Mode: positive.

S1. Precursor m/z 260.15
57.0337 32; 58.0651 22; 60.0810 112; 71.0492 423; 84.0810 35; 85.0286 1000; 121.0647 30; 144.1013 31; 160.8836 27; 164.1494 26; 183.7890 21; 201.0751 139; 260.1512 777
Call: Lipid: CAR 5:1;O (C12H21NO5, [M+H]+). The places of the oxygens and of any double bond are not determined. Elutes at 8.9 min.
Peak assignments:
- 260.1512: precursor
- 201.0751: C9H13O5+
- 85.0286: C4H5O2+
- 71.0492: C4H7O+
- 60.0810: C3H10N+

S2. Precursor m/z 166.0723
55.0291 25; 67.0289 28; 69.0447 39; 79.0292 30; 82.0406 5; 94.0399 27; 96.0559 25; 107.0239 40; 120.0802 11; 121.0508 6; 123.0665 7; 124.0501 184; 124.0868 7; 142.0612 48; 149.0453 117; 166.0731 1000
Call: Putatively 7-MeG (C6H7N5O, [M+H]+): Oc1nc(=N)[nH]c2ncn(C)c12 Stereochemistry is not determined. Compound class: Organoheterocyclic compounds / Imidazopyrimidines. Elutes at 8.9 min.
Peak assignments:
- 166.0731: precursor
- 149.0453: C6H5N4O+
- 124.0501: C5H6N3O+
- 121.0508: C5H5N4+
- 107.0239: C5H3N2O+
- 96.0559: C4H6N3+
- 94.0399: C4H4N3+
- 79.0292: C4H3N2+
- 69.0447: C3H5N2+
- 67.0289: C3H3N2+
- 55.0291: C2H3N2+

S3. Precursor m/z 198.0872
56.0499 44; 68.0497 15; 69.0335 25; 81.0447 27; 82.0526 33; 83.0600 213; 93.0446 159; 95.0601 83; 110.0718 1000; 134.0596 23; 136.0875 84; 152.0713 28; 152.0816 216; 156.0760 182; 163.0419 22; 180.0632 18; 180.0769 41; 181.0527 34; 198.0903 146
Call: Putatively N-Acetylhistidine (C8H11N3O3, [M+H]+): CC(=O)NC(Cc1cnc[nH]1)C(=O)O. Elutes at 9.1 min.
Peak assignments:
- 180.0769: C8H10N3O2+
- 156.0760: C6H10N3O2+
- 152.0816: C7H10N3O+
- 110.0718: C5H8N3+ histidine immonium
- 95.0601: C5H7N2+
- 93.0446: C5H5N2+
- 83.0600: C4H7N2+ from *Cc1cnc[nH]1
- 81.0447: C4H5N2+ from *Cc1cnc[nH]1
- 68.0497: C4H6N+
- 56.0499: C3H6N+

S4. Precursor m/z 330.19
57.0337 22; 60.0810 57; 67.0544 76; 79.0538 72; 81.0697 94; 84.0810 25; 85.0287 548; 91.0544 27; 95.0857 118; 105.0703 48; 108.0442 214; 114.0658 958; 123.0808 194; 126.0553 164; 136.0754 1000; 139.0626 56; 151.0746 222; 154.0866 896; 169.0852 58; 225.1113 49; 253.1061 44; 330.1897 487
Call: Lipid: CAR 9:2;O2 (C16H27NO6, [M+H]+). Elutes at 9.2 min.
Peak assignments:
- 330.1897: precursor
- 253.1061: C13H17O5+
- 225.1113: C12H17O4+
- 169.0852: C9H13O3+
- 154.0866: C8H12NO2+
- 151.0746: C9H11O2+
- 136.0754: C8H10NO+
- 126.0553: C6H8NO2+
- 123.0808: C8H11O+
- 108.0442: C6H6NO+
- 105.0703: C8H9+
- 95.0857: C7H11+
- 85.0287: C4H5O2+
- 81.0697: C6H9+
- 79.0538: C6H7+
- 67.0544: C5H7+
- 60.0810: C3H10N+

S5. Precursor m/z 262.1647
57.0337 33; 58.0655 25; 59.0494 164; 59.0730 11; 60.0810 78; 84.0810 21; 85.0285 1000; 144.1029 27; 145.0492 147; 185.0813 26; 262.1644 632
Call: [M+H]+ of CAR 5:0;O, C12H23NO5 (rule-based lipid annotation). The places of the oxygens and of any double bond are not determined. Elutes at 9.3 min.
Peak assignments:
- 262.1644: precursor
- 145.0492: C6H9O4+
- 85.0285: C4H5O2+
- 60.0810: C3H10N+
- 59.0494: C3H7O+

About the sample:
Sample origin: Homo sapiens
MS platform: Q Exactive
Smoking: ExSmoker
Extract: chloroform/methanol/water (1:3:1)
Clinical group: resistant hypertension patients
Material: urine
Method: pHILIC, Q Exactive, positive mode MS/MS
Project: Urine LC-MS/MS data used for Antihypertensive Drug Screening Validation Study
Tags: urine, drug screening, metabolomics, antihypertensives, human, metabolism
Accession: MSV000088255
